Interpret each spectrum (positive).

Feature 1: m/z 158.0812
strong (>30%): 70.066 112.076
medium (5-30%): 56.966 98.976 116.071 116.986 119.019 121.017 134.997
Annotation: C7H12NO3+; most likely C7H11NO3 as [M+H]+. No structure assigned. Collision energy 27.5.
Peak assignments: 70.066 C4H8N+ loss of C3H4O3 | 112.076 C6H10NO+ loss of CH2O2 | 116.071 C5H10NO2+ loss of C2H2O
Chance of each structure for C7H11NO3 [M+H]+: 47% N-acetylproline, CC(=O)N1CCCC1C(=O)O | 3% 2-acetamidopent-2-enoic acid, CCC=C(NC(C)=O)C(=O)O | 50% something else

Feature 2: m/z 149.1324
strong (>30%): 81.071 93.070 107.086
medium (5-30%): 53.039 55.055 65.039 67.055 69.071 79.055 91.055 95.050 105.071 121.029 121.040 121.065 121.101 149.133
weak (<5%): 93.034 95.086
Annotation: Ion formula C11H17+; adduct and structure open. Collision energy 27.5.
Peak assignments: 53.039 C4H5+ loss of C7H12 | 55.055 C4H7+ loss of C7H10 | 65.039 C5H5+ loss of C6H12 | 67.055 C5H7+ loss of C6H10 | 69.071 C5H9+ loss of C6H8 | 79.055 C6H7+ loss of C5H10 | 81.071 C6H9+ loss of C5H8 | 91.055 C7H7+ loss of C4H10 | 93.070 C7H9+ loss of C4H8 | 95.086 C7H11+ loss of C4H6 | 105.071 C8H9+ loss of C3H8 | 107.086 C8H11+ loss of C3H6 | 121.101 C9H13+ loss of C2H4 | 149.133 precursor

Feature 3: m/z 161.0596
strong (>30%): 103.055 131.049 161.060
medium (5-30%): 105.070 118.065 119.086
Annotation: Ion formula C10H9O2+; adduct and structure open. Collision energy 27.5.
Peak assignments: 103.055 C8H7+ loss of C2H2O2 | 105.070 C8H9+ loss of C2O2 | 131.049 C9H7O+ loss of CH2O | 161.060 precursor

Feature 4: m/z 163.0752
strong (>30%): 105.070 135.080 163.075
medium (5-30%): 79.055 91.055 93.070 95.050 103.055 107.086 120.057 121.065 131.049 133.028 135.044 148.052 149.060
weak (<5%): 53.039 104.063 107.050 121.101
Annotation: Ion formula C10H11O2+; adduct and structure open. Collision energy 27.5.
Peak assignments: 53.039 C4H5+ loss of C6H6O2 | 79.055 C6H7+ loss of C4H4O2 | 91.055 C7H7+ loss of C3H4O2 | 93.070 C7H9+ loss of C3H2O2 | 95.050 C6H7O+ loss of C4H4O | 103.055 C8H7+ loss of C2H4O2 | 105.070 C8H9+ loss of C2H2O2 | 107.050 C7H7O+ loss of C3H4O | 107.086 C8H11+ loss of C2O2 | 121.065 C8H9O+ loss of C2H2O | 131.049 C9H7O+ loss of CH4O | 133.028 C8H5O2+ loss of C2H6 | 135.044 C8H7O2+ loss of C2H4 | 135.080 C9H11O+ loss of CO | 149.060 C9H9O2+ loss of CH2 | 163.075 precursor

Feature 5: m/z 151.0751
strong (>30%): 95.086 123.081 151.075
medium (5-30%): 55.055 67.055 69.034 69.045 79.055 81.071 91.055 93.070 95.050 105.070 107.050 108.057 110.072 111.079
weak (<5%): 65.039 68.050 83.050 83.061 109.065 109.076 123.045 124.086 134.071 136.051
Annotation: Ion formula C9H11O2+; adduct and structure open. Collision energy 27.5.
Peak assignments: 55.055 C4H7+ loss of C5H4O2 | 65.039 C5H5+ loss of C4H6O2 | 67.055 C5H7+ loss of C4H4O2 | 69.034 C4H5O+ loss of C5H6O | 79.055 C6H7+ loss of C3H4O2 | 81.071 C6H9+ loss of C3H2O2 | 83.050 C5H7O+ loss of C4H4O | 91.055 C7H7+ loss of C2H4O2 | 93.070 C7H9+ loss of C2H2O2 | 95.050 C6H7O+ loss of C3H4O | 95.086 C7H11+ loss of C2O2 | 105.070 C8H9+ loss of CH2O2 | 107.050 C7H7O+ loss of C2H4O | 108.057 C7H8O+• | 109.065 C7H9O+ loss of C2H2O | 123.045 C7H7O2+ loss of C2H4 | 123.081 C8H11O+ loss of CO | 151.075 precursor
Chance of each structure for C9H10O2 [M+H]+: 12% 2-Ethyl-4-(2-furanyl)-2-propenal, CCC(C=O)=Cc1ccco1 | 6% 2-methyl-3-(3-methylfuran-2-yl)prop-2-enal, CC(C=O)=Cc1occc1C | 82% something else

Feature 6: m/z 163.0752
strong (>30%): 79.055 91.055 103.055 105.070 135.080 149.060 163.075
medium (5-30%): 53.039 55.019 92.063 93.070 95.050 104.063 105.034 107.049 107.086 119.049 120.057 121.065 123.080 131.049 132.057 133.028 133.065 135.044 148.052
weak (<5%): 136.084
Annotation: Ion formula C10H11O2+; adduct and structure open. Collision energy 27.5.
Peak assignments: 53.039 C4H5+ loss of C6H6O2 | 55.019 C3H3O+ loss of C7H8O | 79.055 C6H7+ loss of C4H4O2 | 91.055 C7H7+ loss of C3H4O2 | 93.070 C7H9+ loss of C3H2O2 | 95.050 C6H7O+ loss of C4H4O | 103.055 C8H7+ loss of C2H4O2 | 104.063 C8H8+• | 105.034 C7H5O+ loss of C3H6O | 105.070 C8H9+ loss of C2H2O2 | 107.049 C7H7O+ loss of C3H4O | 107.086 C8H11+ loss of C2O2 | 119.049 C8H7O+ loss of C2H4O | 120.057 C8H8O+• | 121.065 C8H9O+ loss of C2H2O | 131.049 C9H7O+ loss of CH4O | 132.057 C9H8O+• | 133.028 C8H5O2+ loss of C2H6 | 133.065 C9H9O+ loss of CH2O | 135.044 C8H7O2+ loss of C2H4 | 135.080 C9H11O+ loss of CO | 148.052 C9H8O2+• | 149.060 C9H9O2+ loss of CH2 | 163.075 precursor

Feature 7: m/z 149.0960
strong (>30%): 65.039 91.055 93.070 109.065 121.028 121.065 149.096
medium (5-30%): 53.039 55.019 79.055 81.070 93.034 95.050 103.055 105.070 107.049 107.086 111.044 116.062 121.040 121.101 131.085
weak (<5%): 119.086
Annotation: Ion formula C10H13O+; adduct and structure open. Collision energy 27.5.
Peak assignments: 53.039 C4H5+ loss of C6H8O | 55.019 C3H3O+ loss of C7H10 | 65.039 C5H5+ loss of C5H8O | 79.055 C6H7+ loss of C4H6O | 81.070 C6H9+ loss of C4H4O | 91.055 C7H7+ loss of C3H6O | 93.034 C6H5O+ loss of C4H8 | 93.070 C7H9+ loss of C3H4O | 95.050 C6H7O+ loss of C4H6 | 103.055 C8H7+ loss of C2H6O | 105.070 C8H9+ loss of C2H4O | 107.049 C7H7O+ loss of C3H6 | 107.086 C8H11+ loss of C2H2O | 109.065 C7H9O+ loss of C3H4 | 116.062 C9H8+• | 119.086 C9H11+ loss of CH2O | 121.065 C8H9O+ loss of C2H4 | 121.101 C9H13+ loss of CO | 131.085 C10H11+ loss of H2O | 149.096 precursor

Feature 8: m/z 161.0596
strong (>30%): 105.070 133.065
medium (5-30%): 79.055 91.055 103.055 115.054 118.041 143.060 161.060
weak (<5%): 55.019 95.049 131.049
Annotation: Ion formula C10H9O2+; adduct and structure open. Collision energy 27.5.
Peak assignments: 55.019 C3H3O+ loss of C7H6O | 79.055 C6H7+ loss of C4H2O2 | 91.055 C7H7+ loss of C3H2O2 | 95.049 C6H7O+ loss of C4H2O | 103.055 C8H7+ loss of C2H2O2 | 105.070 C8H9+ loss of C2O2 | 115.054 C9H7+ loss of CH2O2 | 118.041 C8H6O+• | 131.049 C9H7O+ loss of CH2O | 133.065 C9H9O+ loss of CO | 161.060 precursor
Chance of each structure for C10H8O2 [M+H]+: 9% Viburtinal, Cc1cocc2c(C=O)ccc1-2 | 4% 3-methyl-1-benzofuran-7-carbaldehyde, Cc1coc2c(C=O)cccc12 | 87% something else

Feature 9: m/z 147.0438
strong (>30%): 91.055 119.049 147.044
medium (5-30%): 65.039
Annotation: Ion formula C9H7O2+; adduct and structure open. Collision energy 27.5.
Peak assignments: 65.039 C5H5+ loss of C4H2O2 | 91.055 C7H7+ loss of C2O2 | 119.049 C8H7O+ loss of CO | 147.044 precursor

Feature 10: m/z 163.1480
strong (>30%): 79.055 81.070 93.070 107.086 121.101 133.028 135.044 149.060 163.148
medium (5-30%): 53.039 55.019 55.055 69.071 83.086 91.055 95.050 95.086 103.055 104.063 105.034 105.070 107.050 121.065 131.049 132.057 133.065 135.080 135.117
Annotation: Ion formula C12H19+; adduct and structure open. Collision energy 27.5.
Peak assignments: 53.039 C4H5+ loss of C8H14 | 55.055 C4H7+ loss of C8H12 | 69.071 C5H9+ loss of C7H10 | 79.055 C6H7+ loss of C6H12 | 81.070 C6H9+ loss of C6H10 | 83.086 C6H11+ loss of C6H8 | 91.055 C7H7+ loss of C5H12 | 93.070 C7H9+ loss of C5H10 | 95.086 C7H11+ loss of C5H8 | 105.070 C8H9+ loss of C4H10 | 107.086 C8H11+ loss of C4H8 | 121.101 C9H13+ loss of C3H6 | 135.117 C10H15+ loss of C2H4 | 163.148 precursor

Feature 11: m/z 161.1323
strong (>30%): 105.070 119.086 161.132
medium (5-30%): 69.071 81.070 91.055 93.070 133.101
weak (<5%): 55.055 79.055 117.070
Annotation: Ion formula C12H17+; adduct and structure open. Collision energy 27.5.
Peak assignments: 55.055 C4H7+ loss of C8H10 | 69.071 C5H9+ loss of C7H8 | 79.055 C6H7+ loss of C6H10 | 81.070 C6H9+ loss of C6H8 | 91.055 C7H7+ loss of C5H10 | 93.070 C7H9+ loss of C5H8 | 105.070 C8H9+ loss of C4H8 | 117.070 C9H9+ loss of C3H8 | 119.086 C9H11+ loss of C3H6 | 133.101 C10H13+ loss of C2H4 | 161.132 precursor

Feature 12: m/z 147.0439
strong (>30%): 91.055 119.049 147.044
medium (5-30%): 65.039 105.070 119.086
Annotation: Ion formula C9H7O2+; adduct and structure open. Collision energy 27.5.
Peak assignments: 65.039 C5H5+ loss of C4H2O2 | 91.055 C7H7+ loss of C2O2 | 119.049 C8H7O+ loss of CO | 147.044 precursor

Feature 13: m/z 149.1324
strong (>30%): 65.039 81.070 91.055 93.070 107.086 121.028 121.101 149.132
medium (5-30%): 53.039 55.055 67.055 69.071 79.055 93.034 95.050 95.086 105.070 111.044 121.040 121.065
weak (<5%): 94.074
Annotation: Ion formula C11H17+; adduct and structure open. Collision energy 27.5.
Peak assignments: 53.039 C4H5+ loss of C7H12 | 55.055 C4H7+ loss of C7H10 | 65.039 C5H5+ loss of C6H12 | 67.055 C5H7+ loss of C6H10 | 69.071 C5H9+ loss of C6H8 | 79.055 C6H7+ loss of C5H10 | 81.070 C6H9+ loss of C5H8 | 91.055 C7H7+ loss of C4H10 | 93.070 C7H9+ loss of C4H8 | 95.086 C7H11+ loss of C4H6 | 105.070 C8H9+ loss of C3H8 | 107.086 C8H11+ loss of C3H6 | 121.101 C9H13+ loss of C2H4 | 149.132 precursor

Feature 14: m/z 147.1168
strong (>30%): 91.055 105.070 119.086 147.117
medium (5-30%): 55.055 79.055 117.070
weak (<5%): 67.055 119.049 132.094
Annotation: Ion formula C11H15+; adduct and structure open. Collision energy 27.5.
Peak assignments: 55.055 C4H7+ loss of C7H8 | 67.055 C5H7+ loss of C6H8 | 79.055 C6H7+ loss of C5H8 | 91.055 C7H7+ loss of C4H8 | 105.070 C8H9+ loss of C3H6 | 117.070 C9H9+ loss of C2H6 | 119.086 C9H11+ loss of C2H4 | 147.117 precursor

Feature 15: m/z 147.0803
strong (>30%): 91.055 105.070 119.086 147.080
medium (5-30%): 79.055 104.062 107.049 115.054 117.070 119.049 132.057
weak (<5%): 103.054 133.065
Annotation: Ion formula C10H11O+; adduct and structure open. Likely class: Benzene and substituted derivatives. Collision energy 27.5.
Peak assignments: 79.055 C6H7+ loss of C4H4O | 91.055 C7H7+ loss of C3H4O | 103.054 C8H7+ loss of C2H4O | 104.062 C8H8+• | 105.070 C8H9+ loss of C2H2O | 107.049 C7H7O+ loss of C3H4 | 115.054 C9H7+ loss of CH4O | 117.070 C9H9+ loss of CH2O | 119.049 C8H7O+ loss of C2H4 | 119.086 C9H11+ loss of CO | 132.057 C9H8O+• | 133.065 C9H9O+ loss of CH2 | 147.080 precursor
Chance of each structure: 30% 2-Methyl-3-phenyl-2-propenal, CC(C=O)=Cc1ccccc1 as [M+H]+ | 8% 5-(cyclopenten-1-yl)-4-hydroxycyclopent-2-en-1-one, O=C1C=CC(O)C1C1=CCCC1 as [M+H-H2O]+ | 5% 2-phenylbut-3-enal, C=CC(C=O)c1ccccc1 as [M+H]+ | 57% something else

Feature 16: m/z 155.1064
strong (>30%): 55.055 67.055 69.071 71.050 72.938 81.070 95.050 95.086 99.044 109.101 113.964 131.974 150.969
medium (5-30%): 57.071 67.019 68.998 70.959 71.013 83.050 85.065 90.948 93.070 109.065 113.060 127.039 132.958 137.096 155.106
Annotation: C9H15O2+; most likely C9H14O2 as [M+H]+. No structure assigned. Collision energy 27.5.
Peak assignments: 55.055 C4H7+ loss of C5H8O2 | 57.071 C4H9+ loss of C5H6O2 | 67.019 C4H3O+ loss of C5H12O | 67.055 C5H7+ loss of C4H8O2 | 68.998 C3HO2+ loss of C6H14 | 69.071 C5H9+ loss of C4H6O2 | 71.013 C3H3O2+ loss of C6H12 | 71.050 C4H7O+ loss of C5H8O | 81.070 C6H9+ loss of C3H6O2 | 83.050 C5H7O+ loss of C4H8O | 85.065 C5H9O+ loss of C4H6O | 93.070 C7H9+ loss of C2H6O2 | 95.050 C6H7O+ loss of C3H8O | 95.086 C7H11+ loss of C2H4O2 | 99.044 C5H7O2+ loss of C4H8 | 109.065 C7H9O+ loss of C2H6O | 109.101 C8H13+ loss of CH2O2 | 113.060 C6H9O2+ loss of C3H6 | 137.096 C9H13O+ loss of H2O | 155.106 precursor

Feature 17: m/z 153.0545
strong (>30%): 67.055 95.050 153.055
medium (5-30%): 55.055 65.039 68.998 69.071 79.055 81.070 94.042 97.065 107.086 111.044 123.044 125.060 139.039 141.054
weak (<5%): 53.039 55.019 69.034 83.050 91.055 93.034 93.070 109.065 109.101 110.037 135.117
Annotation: Ion formula C8H9O3+; adduct and structure open. Collision energy 27.5.
Peak assignments: 53.039 C4H5+ loss of C4H4O3 | 55.019 C3H3O+ loss of C5H6O2 | 55.055 C4H7+ loss of C4H2O3 | 65.039 C5H5+ loss of C3H4O3 | 67.055 C5H7+ loss of C3H2O3 | 68.998 C3HO2+ loss of C5H8O | 69.034 C4H5O+ loss of C4H4O2 | 69.071 C5H9+ loss of C3O3 | 79.055 C6H7+ loss of C2H2O3 | 81.070 C6H9+ loss of C2O3 | 83.050 C5H7O+ loss of C3H2O2 | 91.055 C7H7+ loss of CH2O3 | 93.034 C6H5O+ loss of C2H4O2 | 94.042 C6H6O+• | 95.050 C6H7O+ loss of C2H2O2 | 97.065 C6H9O+ loss of C2O2 | 109.065 C7H9O+ loss of CO2 | 110.037 C6H6O2+• | 111.044 C6H7O2+ loss of C2H2O | 123.044 C7H7O2+ loss of CH2O | 125.060 C7H9O2+ loss of CO | 139.039 C7H7O3+ loss of CH2 | 153.055 precursor
Chance of each structure for C8H10O4 [M+H-H2O]+: 8% 5-(hydroxymethyl)-4-methoxy-6-methylpyran-2-one, COc1cc(=O)oc(C)c1CO | 3% 4-(hydroxymethyl)-5-methoxybenzene-1,3-diol, COc1cc(O)cc(O)c1CO (in silico) | 89% something else

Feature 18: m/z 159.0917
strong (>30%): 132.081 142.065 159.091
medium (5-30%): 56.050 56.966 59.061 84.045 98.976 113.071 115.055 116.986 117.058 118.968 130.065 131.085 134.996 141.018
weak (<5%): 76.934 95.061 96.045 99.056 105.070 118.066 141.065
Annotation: Ion formula C10H11N2+; adduct and structure open. Collision energy 27.5.
Peak assignments: 56.050 C3H6N+ loss of C7H5N | 59.061 C2H7N2+ loss of C8H4 | 95.061 C5H7N2+ loss of C5H4 | 105.070 C8H9+ loss of C2H2N2 | 115.055 C9H7+ loss of CH4N2 | 117.058 C8H7N+• | 118.066 C8H8N+ loss of C2H3N | 130.065 C9H8N+ loss of CH3N | 132.081 C9H10N+ loss of HCN | 142.065 C10H8N+ loss of NH3 | 159.091 precursor

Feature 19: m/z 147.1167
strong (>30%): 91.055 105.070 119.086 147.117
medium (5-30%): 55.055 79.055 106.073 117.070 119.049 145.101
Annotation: Ion formula C11H15+; adduct and structure open. Collision energy 27.5.
Peak assignments: 55.055 C4H7+ loss of C7H8 | 79.055 C6H7+ loss of C5H8 | 91.055 C7H7+ loss of C4H8 | 105.070 C8H9+ loss of C3H6 | 117.070 C9H9+ loss of C2H6 | 119.086 C9H11+ loss of C2H4 | 147.117 precursor

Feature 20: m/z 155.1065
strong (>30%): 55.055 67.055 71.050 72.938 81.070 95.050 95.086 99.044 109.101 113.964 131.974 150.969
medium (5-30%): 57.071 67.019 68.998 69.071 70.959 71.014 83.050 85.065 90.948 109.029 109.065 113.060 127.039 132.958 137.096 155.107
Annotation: C9H15O2+; most likely C9H14O2 as [M+H]+. No structure assigned. Collision energy 27.5.
Peak assignments: 55.055 C4H7+ loss of C5H8O2 | 57.071 C4H9+ loss of C5H6O2 | 67.019 C4H3O+ loss of C5H12O | 67.055 C5H7+ loss of C4H8O2 | 68.998 C3HO2+ loss of C6H14 | 69.071 C5H9+ loss of C4H6O2 | 71.014 C3H3O2+ loss of C6H12 | 71.050 C4H7O+ loss of C5H8O | 81.070 C6H9+ loss of C3H6O2 | 83.050 C5H7O+ loss of C4H8O | 85.065 C5H9O+ loss of C4H6O | 95.050 C6H7O+ loss of C3H8O | 95.086 C7H11+ loss of C2H4O2 | 99.044 C5H7O2+ loss of C4H8 | 109.065 C7H9O+ loss of C2H6O | 109.101 C8H13+ loss of CH2O2 | 113.060 C6H9O2+ loss of C3H6 | 137.096 C9H13O+ loss of H2O | 155.107 precursor

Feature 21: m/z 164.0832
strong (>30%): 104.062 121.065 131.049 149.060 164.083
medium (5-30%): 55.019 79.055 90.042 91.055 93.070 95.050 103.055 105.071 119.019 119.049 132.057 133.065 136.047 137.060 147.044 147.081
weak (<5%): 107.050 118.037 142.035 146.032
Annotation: Formula only (level 4): ion C10H12O2+; adduct uncertain. Collision energy 27.5.
Peak assignments: 55.019 C3H3O+ loss of C7H9O | 79.055 C6H7+ loss of C4H5O2 | 91.055 C7H7+ loss of C3H5O2 | 93.070 C7H9+ loss of C3H3O2 | 95.050 C6H7O+ loss of C4H5O | 103.055 C8H7+ loss of C2H5O2 | 104.062 C8H8+• | 105.071 C8H9+ loss of C2H3O2 | 107.050 C7H7O+ loss of C3H5O | 119.049 C8H7O+ loss of C2H5O | 121.065 C8H9O+ loss of C2H3O | 131.049 C9H7O+ loss of CH5O | 132.057 C9H8O+• | 133.065 C9H9O+ loss of CH3O | 137.060 C8H9O2+ loss of C2H3 | 147.081 C10H11O+ loss of HO | 149.060 C9H9O2+ loss of CH3 | 164.083 precursor

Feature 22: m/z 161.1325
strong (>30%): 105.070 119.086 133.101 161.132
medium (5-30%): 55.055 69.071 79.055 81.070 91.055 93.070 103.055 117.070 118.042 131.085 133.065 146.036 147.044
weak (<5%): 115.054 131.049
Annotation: Ion formula C12H17+; adduct and structure open. Collision energy 27.5.
Peak assignments: 55.055 C4H7+ loss of C8H10 | 69.071 C5H9+ loss of C7H8 | 79.055 C6H7+ loss of C6H10 | 81.070 C6H9+ loss of C6H8 | 91.055 C7H7+ loss of C5H10 | 93.070 C7H9+ loss of C5H8 | 103.055 C8H7+ loss of C4H10 | 105.070 C8H9+ loss of C4H8 | 117.070 C9H9+ loss of C3H8 | 119.086 C9H11+ loss of C3H6 | 131.085 C10H11+ loss of C2H6 | 133.101 C10H13+ loss of C2H4 | 161.132 precursor

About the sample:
Source given for the study: Cinnamomum camphora
MS platform: Q Exactive
Project: Reference metabolome of Cinnamomum camphora, several tissues, redundant spectra removed
